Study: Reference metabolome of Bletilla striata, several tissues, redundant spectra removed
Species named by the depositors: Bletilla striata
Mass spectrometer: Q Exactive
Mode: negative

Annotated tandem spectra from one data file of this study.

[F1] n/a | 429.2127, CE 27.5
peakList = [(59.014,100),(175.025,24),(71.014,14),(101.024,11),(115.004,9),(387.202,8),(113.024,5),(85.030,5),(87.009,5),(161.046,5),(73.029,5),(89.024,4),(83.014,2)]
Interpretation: Likely formula C21H34O9 ([M-H]-, ion C21H33O9-). Estimated probability 0.96.
Assigned peaks: m/z 59.014 C2H3O2-; m/z 71.014 C3H3O2-; m/z 73.029 C3H5O2-; m/z 85.030 C4H5O2-; m/z 87.009 C3H3O3-; m/z 101.024 C4H5O3-; m/z 113.024 C5H5O3-; m/z 115.004 C4H3O4-; m/z 161.046 C6H9O5-; m/z 175.025 C6H7O6-

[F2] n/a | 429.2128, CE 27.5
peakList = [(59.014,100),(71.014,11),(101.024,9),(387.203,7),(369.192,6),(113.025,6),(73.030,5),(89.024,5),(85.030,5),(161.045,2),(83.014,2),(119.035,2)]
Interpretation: Likely formula C21H34O9 ([M-H]-, ion C21H33O9-). Estimated probability 0.99.
Assigned peaks: m/z 59.014 C2H3O2-; m/z 71.014 C3H3O2-; m/z 73.030 C3H5O2-; m/z 85.030 C4H5O2-; m/z 89.024 C3H5O3-; m/z 101.024 C4H5O3-; m/z 113.025 C5H5O3-; m/z 369.192 C19H29O7- (loss of C2H4O2); m/z 387.203 C19H31O8- (loss of C2H2O)

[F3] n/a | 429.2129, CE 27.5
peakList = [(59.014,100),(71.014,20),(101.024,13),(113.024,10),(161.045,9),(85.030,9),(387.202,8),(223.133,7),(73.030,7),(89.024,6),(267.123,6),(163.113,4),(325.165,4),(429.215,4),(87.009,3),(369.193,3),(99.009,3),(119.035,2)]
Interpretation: Likely formula C21H34O9 ([M-H]-, ion C21H33O9-). Estimated probability 0.97.
Assigned peaks: m/z 59.014 C2H3O2-; m/z 71.014 C3H3O2-; m/z 73.030 C3H5O2-; m/z 85.030 C4H5O2-; m/z 89.024 C3H5O3-; m/z 101.024 C4H5O3-; m/z 113.024 C5H5O3-; m/z 161.045 C6H9O5-; m/z 163.113 C11H15O-; m/z 429.215 precursor

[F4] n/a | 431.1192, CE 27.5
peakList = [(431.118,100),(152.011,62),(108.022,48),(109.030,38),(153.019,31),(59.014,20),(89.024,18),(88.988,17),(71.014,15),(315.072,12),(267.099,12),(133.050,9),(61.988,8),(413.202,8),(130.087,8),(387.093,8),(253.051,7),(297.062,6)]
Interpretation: The ion is C18H23O12-. Estimated probability 1.00.
Assigned peaks: m/z 59.014 C2H3O2-; m/z 71.014 C3H3O2-; m/z 88.988 C2HO4-; m/z 89.024 C3H5O3-; m/z 108.022 C6H4O2-•; m/z 109.030 C6H5O2-; m/z 133.050 C5H9O4-; m/z 152.011 C7H4O4-•; m/z 153.019 C7H5O4-; m/z 253.051 C15H9O4-; m/z 297.062 C13H13O8-; m/z 431.118 precursor

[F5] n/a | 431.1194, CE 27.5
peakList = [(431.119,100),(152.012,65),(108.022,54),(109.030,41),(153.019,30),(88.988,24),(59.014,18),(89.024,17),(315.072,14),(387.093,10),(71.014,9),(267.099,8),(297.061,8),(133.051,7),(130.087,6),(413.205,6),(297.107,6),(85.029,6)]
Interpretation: Likely formula C18H24O12 ([M-H]-, ion C18H23O12-). Class: Organooxygen compounds. Estimated probability 0.97.
Assigned peaks: m/z 59.014 C2H3O2-; m/z 71.014 C3H3O2-; m/z 85.029 C4H5O2-; m/z 88.988 C2HO4-; m/z 89.024 C3H5O3-; m/z 108.022 C6H4O2-•; m/z 109.030 C6H5O2-; m/z 133.051 C5H9O4-; m/z 152.012 C7H4O4-•; m/z 153.019 C7H5O4-; m/z 315.072 C13H15O9-; m/z 387.093 C16H19O11- (loss of C2H4O); m/z 431.119 precursor

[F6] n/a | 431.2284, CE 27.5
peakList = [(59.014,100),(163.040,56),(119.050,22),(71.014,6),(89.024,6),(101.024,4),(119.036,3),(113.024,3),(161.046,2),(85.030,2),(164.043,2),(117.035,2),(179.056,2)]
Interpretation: The ion is C21H35O9-. Estimated probability 1.00.
Assigned peaks: m/z 59.014 C2H3O2-; m/z 71.014 C3H3O2-; m/z 89.024 C3H5O3-; m/z 101.024 C4H5O3-; m/z 119.050 C8H7O-; m/z 163.040 C9H7O3-

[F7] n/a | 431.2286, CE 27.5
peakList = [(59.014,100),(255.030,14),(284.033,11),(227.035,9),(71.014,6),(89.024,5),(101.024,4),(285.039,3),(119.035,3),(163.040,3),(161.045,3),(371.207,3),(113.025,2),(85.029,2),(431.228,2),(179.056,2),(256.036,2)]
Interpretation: Likely formula C21H36O9 ([M-H]-, ion C21H35O9-). Estimated probability 0.94.
Assigned peaks: m/z 59.014 C2H3O2-; m/z 71.014 C3H3O2-; m/z 89.024 C3H5O3-; m/z 227.035 C13H7O4-; m/z 431.228 precursor

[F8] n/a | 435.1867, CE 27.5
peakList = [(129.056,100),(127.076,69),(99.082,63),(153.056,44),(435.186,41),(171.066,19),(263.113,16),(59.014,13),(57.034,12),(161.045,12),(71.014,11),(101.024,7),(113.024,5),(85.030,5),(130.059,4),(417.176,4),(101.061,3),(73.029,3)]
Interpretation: Likely formula C19H32O11 ([M-H]-, ion C19H31O11-). Estimated probability 0.99.
Assigned peaks: m/z 57.034 C3H5O-; m/z 59.014 C2H3O2-; m/z 71.014 C3H3O2-; m/z 85.030 C4H5O2-; m/z 99.082 C6H11O-; m/z 101.024 C4H5O3-; m/z 113.024 C5H5O3-; m/z 127.076 C7H11O2-; m/z 129.056 C6H9O3-; m/z 153.056 C8H9O3-; m/z 161.045 C6H9O5-; m/z 171.066 C8H11O4-; m/z 435.186 precursor

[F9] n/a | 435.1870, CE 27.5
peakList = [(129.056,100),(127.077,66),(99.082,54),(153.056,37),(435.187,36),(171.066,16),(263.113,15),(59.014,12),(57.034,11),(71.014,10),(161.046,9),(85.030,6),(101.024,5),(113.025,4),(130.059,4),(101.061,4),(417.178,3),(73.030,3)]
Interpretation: Likely formula C19H32O11 ([M-H]-, ion C19H31O11-). Estimated probability 0.99.
Assigned peaks: m/z 57.034 C3H5O-; m/z 59.014 C2H3O2-; m/z 71.014 C3H3O2-; m/z 85.030 C4H5O2-; m/z 99.082 C6H11O-; m/z 101.024 C4H5O3-; m/z 113.025 C5H5O3-; m/z 127.077 C7H11O2-; m/z 129.056 C6H9O3-; m/z 153.056 C8H9O3-; m/z 161.046 C6H9O5-; m/z 171.066 C8H11O4-; m/z 435.187 precursor

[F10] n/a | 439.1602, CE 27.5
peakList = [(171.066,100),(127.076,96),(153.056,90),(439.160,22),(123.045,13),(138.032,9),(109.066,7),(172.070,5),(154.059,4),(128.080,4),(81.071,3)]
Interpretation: Likely formula C21H28O10 ([M-H]-, ion C21H27O10-). Class: Organooxygen compounds. Estimated probability 0.99.
Assigned peaks: m/z 109.066 C7H9O-; m/z 123.045 C7H7O2-; m/z 127.076 C7H11O2-; m/z 153.056 C8H9O3-; m/z 171.066 C8H11O4-; m/z 439.160 precursor

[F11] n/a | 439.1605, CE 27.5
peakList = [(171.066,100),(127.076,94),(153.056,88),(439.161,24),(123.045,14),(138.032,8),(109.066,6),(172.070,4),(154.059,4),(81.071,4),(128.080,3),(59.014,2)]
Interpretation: Likely formula C21H28O10 ([M-H]-, ion C21H27O10-). Class: Organooxygen compounds. Estimated probability 0.99.
Assigned peaks: m/z 109.066 C7H9O-; m/z 123.045 C7H7O2-; m/z 127.076 C7H11O2-; m/z 153.056 C8H9O3-; m/z 171.066 C8H11O4-; m/z 439.161 precursor

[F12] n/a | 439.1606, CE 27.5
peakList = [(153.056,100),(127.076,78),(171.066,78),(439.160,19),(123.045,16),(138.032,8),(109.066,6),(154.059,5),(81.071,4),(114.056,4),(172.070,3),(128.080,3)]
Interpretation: Likely formula C21H28O10 ([M-H]-, ion C21H27O10-). Estimated probability 0.99.
Assigned peaks: m/z 81.071 C6H9-; m/z 109.066 C7H9O-; m/z 123.045 C7H7O2-; m/z 127.076 C7H11O2-; m/z 153.056 C8H9O3-; m/z 171.066 C8H11O4-; m/z 439.160 precursor

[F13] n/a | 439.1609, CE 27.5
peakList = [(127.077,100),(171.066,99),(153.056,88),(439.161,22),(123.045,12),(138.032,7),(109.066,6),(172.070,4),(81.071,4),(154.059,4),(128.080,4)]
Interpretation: Likely formula C21H28O10 ([M-H]-, ion C21H27O10-). Class: Organooxygen compounds. Estimated probability 0.99.
Assigned peaks: m/z 81.071 C6H9-; m/z 109.066 C7H9O-; m/z 123.045 C7H7O2-; m/z 127.077 C7H11O2-; m/z 153.056 C8H9O3-; m/z 171.066 C8H11O4-; m/z 439.161 precursor

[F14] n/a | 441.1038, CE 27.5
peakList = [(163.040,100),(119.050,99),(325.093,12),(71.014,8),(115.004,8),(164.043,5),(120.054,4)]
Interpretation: Likely formula C19H22O12 ([M-H]-, ion C19H21O12-). Estimated probability 0.98.
Assigned peaks: m/z 71.014 C3H3O2-; m/z 115.004 C4H3O4-; m/z 119.050 C8H7O-; m/z 163.040 C9H7O3-
Structure candidates for C19H22O12 [M-H]-, most likely first: 0.12 O=C(O)CC(OC(=O)C=Cc1ccc(OC2OC(CO)C(O)C(O)C2O)cc1)C(=O)O (in silico); 0.88 other

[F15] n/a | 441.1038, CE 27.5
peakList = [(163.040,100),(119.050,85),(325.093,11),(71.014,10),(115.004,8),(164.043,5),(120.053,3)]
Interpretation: Likely formula C19H22O12 ([M-H]-, ion C19H21O12-). Estimated probability 0.98.
Assigned peaks: m/z 71.014 C3H3O2-; m/z 115.004 C4H3O4-; m/z 119.050 C8H7O-; m/z 163.040 C9H7O3-; m/z 325.093 C15H17O8-
Structure candidates for C19H22O12 [M-H]-, most likely first: 0.12 O=C(O)CC(OC(=O)C=Cc1ccc(OC2OC(CO)C(O)C(O)C2O)cc1)C(=O)O (in silico); 0.88 other

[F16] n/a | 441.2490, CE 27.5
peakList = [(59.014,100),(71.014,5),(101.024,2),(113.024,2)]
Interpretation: Likely formula C23H38O8 ([M-H]-, ion C23H37O8-). Estimated probability 0.93.
Assigned peaks: m/z 59.014 C2H3O2-; m/z 71.014 C3H3O2-

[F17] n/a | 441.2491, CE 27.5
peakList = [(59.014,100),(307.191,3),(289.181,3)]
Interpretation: The ion is C23H37O8-. Estimated probability 0.96.
Assigned peaks: m/z 59.014 C2H3O2-

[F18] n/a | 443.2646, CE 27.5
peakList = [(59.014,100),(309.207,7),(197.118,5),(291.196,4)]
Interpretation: The ion is C23H39O8-. Estimated probability 0.95.
Assigned peaks: m/z 59.014 C2H3O2-; m/z 309.207 C18H29O4-

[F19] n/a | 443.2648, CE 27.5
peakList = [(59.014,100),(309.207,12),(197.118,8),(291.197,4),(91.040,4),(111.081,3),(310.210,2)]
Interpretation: The ion is C23H39O8-. Estimated probability 0.95.
Assigned peaks: m/z 59.014 C2H3O2-; m/z 91.040 C3H7O3-; m/z 197.118 C11H17O3-

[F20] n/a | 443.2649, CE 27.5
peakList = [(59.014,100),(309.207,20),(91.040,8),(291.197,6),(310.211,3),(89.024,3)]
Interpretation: The ion is C23H39O8-. Estimated probability 0.95.
Assigned peaks: m/z 59.014 C2H3O2-; m/z 91.040 C3H7O3-

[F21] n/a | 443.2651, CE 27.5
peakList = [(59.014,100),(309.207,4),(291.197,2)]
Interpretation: The ion is C23H39O8-. Estimated probability 0.95.
Assigned peaks: m/z 59.014 C2H3O2-

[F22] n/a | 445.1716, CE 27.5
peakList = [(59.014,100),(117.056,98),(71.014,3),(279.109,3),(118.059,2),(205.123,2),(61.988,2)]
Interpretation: The ion is C20H29O11-. Estimated probability 0.98.
Assigned peaks: m/z 59.014 C2H3O2-; m/z 117.056 C5H9O3-

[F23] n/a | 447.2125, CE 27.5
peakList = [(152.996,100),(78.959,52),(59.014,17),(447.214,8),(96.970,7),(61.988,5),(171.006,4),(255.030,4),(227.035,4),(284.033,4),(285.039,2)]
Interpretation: Not annotated.

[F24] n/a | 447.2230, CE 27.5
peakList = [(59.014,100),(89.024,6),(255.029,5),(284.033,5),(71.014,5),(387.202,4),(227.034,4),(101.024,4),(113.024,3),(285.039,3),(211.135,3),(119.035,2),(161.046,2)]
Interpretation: The ion is C21H35O10-. Class: Prenol lipids. Estimated probability 1.00.
Assigned peaks: m/z 59.014 C2H3O2-; m/z 71.014 C3H3O2-; m/z 89.024 C3H5O3-

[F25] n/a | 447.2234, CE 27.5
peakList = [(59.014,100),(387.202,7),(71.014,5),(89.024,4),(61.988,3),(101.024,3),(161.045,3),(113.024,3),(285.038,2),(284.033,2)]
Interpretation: The ion is C21H35O10-. Estimated probability 1.00.
Assigned peaks: m/z 59.014 C2H3O2-; m/z 71.014 C3H3O2-; m/z 89.024 C3H5O3-

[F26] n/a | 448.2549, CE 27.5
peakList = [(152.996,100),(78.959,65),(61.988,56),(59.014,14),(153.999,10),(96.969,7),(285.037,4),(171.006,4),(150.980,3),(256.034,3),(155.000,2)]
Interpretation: Not annotated.

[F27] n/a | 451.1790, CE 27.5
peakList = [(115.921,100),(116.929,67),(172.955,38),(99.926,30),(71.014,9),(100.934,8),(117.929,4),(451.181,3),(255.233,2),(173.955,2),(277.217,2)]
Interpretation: Unknown.

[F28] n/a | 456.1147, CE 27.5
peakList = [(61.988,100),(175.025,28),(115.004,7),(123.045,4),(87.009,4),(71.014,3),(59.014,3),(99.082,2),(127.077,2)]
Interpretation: Not annotated.

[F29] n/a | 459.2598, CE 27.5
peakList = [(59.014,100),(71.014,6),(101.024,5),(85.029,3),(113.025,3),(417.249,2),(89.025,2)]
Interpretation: The ion is C23H39O9-. Estimated probability 0.93.
Assigned peaks: m/z 59.014 C2H3O2-; m/z 71.014 C3H3O2-; m/z 101.024 C4H5O3-
